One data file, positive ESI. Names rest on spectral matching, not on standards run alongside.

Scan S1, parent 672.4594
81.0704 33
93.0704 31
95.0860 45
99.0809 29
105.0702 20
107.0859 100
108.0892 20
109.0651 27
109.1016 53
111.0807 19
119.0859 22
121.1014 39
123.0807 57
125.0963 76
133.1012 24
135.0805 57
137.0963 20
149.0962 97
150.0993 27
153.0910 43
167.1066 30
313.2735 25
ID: Ion C36H67NO8P+; neutral C36H66NO8P, RDBE 5; structure open. Observed at 12.1 min.
Peak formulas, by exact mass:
m/z 313.2735 C19H37O3+
m/z 167.1066 C10H15O2+
m/z 153.0910 C9H13O2+
m/z 149.0962 C10H13O+
m/z 137.0963 C9H13O+
m/z 135.0805 C9H11O+
m/z 133.1012 C10H13+
m/z 125.0963 C8H13O+
m/z 123.0807 C8H11O+
m/z 121.1014 C9H13+
m/z 119.0859 C9H11+
m/z 111.0807 C7H11O+
m/z 109.1016 C8H13+
m/z 109.0651 C7H9O+
m/z 107.0859 C8H11+
m/z 105.0702 C8H9+
m/z 99.0809 C6H11O+
m/z 95.0860 C7H11+
m/z 93.0704 C7H9+
m/z 81.0704 C6H9+

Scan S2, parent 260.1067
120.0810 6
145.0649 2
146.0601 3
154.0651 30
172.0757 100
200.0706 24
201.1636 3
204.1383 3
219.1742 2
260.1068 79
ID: Ion formula C18H14NO+; adduct and structure open. Class: Organooxygen compounds. Observed at 12.1 min.
Peak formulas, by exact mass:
m/z 260.1068 C18H14NO+ precursor
m/z 172.0757 C11H10NO+
m/z 154.0651 C11H8N+

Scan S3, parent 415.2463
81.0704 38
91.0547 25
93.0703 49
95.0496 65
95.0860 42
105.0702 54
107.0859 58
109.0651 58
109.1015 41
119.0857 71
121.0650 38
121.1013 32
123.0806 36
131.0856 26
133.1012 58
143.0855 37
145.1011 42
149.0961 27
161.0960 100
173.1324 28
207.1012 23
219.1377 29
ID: Ion formula C25H35O5+; adduct and structure open. Observed at 12.2 min.
Peak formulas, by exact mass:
m/z 219.1377 C14H19O2+
m/z 207.1012 C12H15O3+
m/z 173.1324 C13H17+
m/z 161.0960 C11H13O+
m/z 149.0961 C10H13O+
m/z 145.1011 C11H13+
m/z 143.0855 C11H11+
m/z 133.1012 C10H13+
m/z 131.0856 C10H11+
m/z 123.0806 C8H11O+
m/z 121.1013 C9H13+
m/z 121.0650 C8H9O+
m/z 119.0857 C9H11+
m/z 109.1015 C8H13+
m/z 109.0651 C7H9O+
m/z 107.0859 C8H11+
m/z 105.0702 C8H9+
m/z 95.0860 C7H11+
m/z 95.0496 C6H7O+
m/z 93.0703 C7H9+
m/z 91.0547 C7H7+
m/z 81.0704 C6H9+

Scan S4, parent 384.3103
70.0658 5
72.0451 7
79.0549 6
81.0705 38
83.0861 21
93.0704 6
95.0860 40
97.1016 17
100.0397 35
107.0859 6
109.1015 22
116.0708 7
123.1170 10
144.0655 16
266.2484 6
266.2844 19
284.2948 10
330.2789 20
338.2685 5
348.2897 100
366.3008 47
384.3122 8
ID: Ion formula C22H42NO4+; adduct and structure open. Class: Fatty Acyls. Observed at 12.2 min.
Peak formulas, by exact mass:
m/z 384.3122 C22H42NO4+ precursor
m/z 366.3008 C22H40NO3+
m/z 348.2897 C22H38NO2+
m/z 338.2685 C20H36NO3+
m/z 330.2789 C22H36NO+
m/z 284.2948 C18H38NO+
m/z 266.2844 C18H36N+
m/z 266.2484 C17H32NO+
m/z 144.0655 C6H10NO3+
m/z 123.1170 C9H15+
m/z 116.0708 C5H10NO2+
m/z 109.1015 C8H13+
m/z 107.0859 C8H11+
m/z 100.0397 C4H6NO2+
m/z 97.1016 C7H13+
m/z 95.0860 C7H11+
m/z 93.0704 C7H9+
m/z 83.0861 C6H11+
m/z 81.0705 C6H9+
m/z 79.0549 C6H7+
m/z 72.0451 C3H6NO+
m/z 70.0658 C4H8N+

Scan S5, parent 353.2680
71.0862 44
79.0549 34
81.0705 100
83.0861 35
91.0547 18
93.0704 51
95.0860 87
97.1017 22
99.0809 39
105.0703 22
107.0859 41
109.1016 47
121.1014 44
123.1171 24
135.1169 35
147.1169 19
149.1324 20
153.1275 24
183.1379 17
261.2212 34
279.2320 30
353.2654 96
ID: [M+H]+ of C21H36O4. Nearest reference: MG 18:3; the fit is partial. Class: monoacylglycerol. Observed at 12.3 min.
Peak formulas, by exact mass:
m/z 353.2654 C21H37O4+ precursor
m/z 261.2212 C18H29O+
m/z 149.1324 C11H17+
m/z 147.1169 C11H15+
m/z 135.1169 C10H15+
m/z 123.1171 C9H15+
m/z 121.1014 C9H13+
m/z 109.1016 C8H13+
m/z 107.0859 C8H11+
m/z 105.0703 C8H9+
m/z 99.0809 C6H11O+
m/z 97.1017 C7H13+
m/z 95.0860 C7H11+
m/z 93.0704 C7H9+
m/z 91.0547 C7H7+
m/z 83.0861 C6H11+
m/z 81.0705 C6H9+
m/z 79.0549 C6H7+

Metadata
Acquired on: Q Exactive
Preparation in this study: Agar plate cultures extracted with ethyl acetate, dried, redissolved in methanol; Vanquish UHPLC, C18 column, water/acetonitrile with formic acid gradient, Q Exactive Orbitrap, mixed polarity mode.
Sample metadata: run type: medium control; medium: modified maltose-yeast extract-malt extract agar
Study: Metabolomics of plant pathogen Streptomyces sp. 11-1-2
Keywords: Streptomyces, Phytotoxin, Plant pathogen, metabolomics
MassIVE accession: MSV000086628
